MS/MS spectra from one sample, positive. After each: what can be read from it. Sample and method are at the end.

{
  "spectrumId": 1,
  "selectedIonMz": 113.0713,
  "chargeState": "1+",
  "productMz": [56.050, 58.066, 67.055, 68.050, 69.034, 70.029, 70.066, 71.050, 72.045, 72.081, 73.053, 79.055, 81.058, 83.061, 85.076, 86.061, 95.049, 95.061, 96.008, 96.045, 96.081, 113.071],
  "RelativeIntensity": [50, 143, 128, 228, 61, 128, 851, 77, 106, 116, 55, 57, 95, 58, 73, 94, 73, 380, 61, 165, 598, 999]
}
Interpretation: Composition C5H9N2O+; not identified further. tR 0.9 min.
Annotated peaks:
56.050 C3H6N+ (loss of C2H3NO)
58.066 C3H8N+ (loss of C2HNO)
68.050 C4H6N+ (loss of CH3NO)
69.034 C4H5O+ (loss of CH4N2)
70.029 C3H4NO+ (loss of C2H5N)
70.066 C4H8N+ (loss of HNCO)
71.050 C4H7O+ (loss of CH2N2)
72.045 C3H6NO+ (loss of C2H3N)
83.061 C4H7N2+ (loss of CH2O)
85.076 C4H9N2+ (loss of CO)
86.061 C4H8NO+ (loss of HCN)
95.061 C5H7N2+ (loss of H2O)
96.045 C5H6NO+ (loss of NH3)
113.071 precursor

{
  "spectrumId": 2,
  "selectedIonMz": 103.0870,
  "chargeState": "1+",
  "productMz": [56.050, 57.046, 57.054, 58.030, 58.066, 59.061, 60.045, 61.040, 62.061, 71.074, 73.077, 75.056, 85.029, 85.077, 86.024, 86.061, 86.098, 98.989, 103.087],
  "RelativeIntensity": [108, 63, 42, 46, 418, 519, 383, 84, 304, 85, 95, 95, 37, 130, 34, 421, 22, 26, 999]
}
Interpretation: Composition C4H11N2O+; not identified further. tR 0.9 min.
Annotated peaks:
56.050 C3H6N+ (loss of CH5NO)
57.046 C2H5N2+ (loss of C2H6O)
58.030 C2H4NO+ (loss of C2H7N)
58.066 C3H8N+ (loss of CH3NO)
59.061 C2H7N2+ (loss of C2H4O)
60.045 C2H6NO+ (loss of C2H5N)
62.061 C2H8NO+ (loss of C2H3N)
73.077 C3H9N2+ (loss of CH2O)
75.056 C2H7N2O+ (loss of C2H4)
85.077 C4H9N2+ (loss of H2O)
86.061 C4H8NO+ (loss of NH3)
103.087 precursor

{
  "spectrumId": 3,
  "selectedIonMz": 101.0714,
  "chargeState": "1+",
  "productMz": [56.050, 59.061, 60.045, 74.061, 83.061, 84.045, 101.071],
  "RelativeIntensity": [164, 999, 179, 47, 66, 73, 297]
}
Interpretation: Composition C4H9N2O+; not identified further. tR 0.9 min.
Annotated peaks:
56.050 C3H6N+ (loss of CH3NO)
59.061 C2H7N2+ (loss of C2H2O)
60.045 C2H6NO+ (loss of C2H3N)
74.061 C3H8NO+ (loss of HCN)
83.061 C4H7N2+ (loss of H2O)
84.045 C4H6NO+ (loss of NH3)
101.071 precursor

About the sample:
Acquired on: Q Exactive Plus
Study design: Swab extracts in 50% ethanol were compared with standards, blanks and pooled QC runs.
This injection: material: carnitine standard; run type: standard; method: positive mode, Q Exactive Plus
Dataset: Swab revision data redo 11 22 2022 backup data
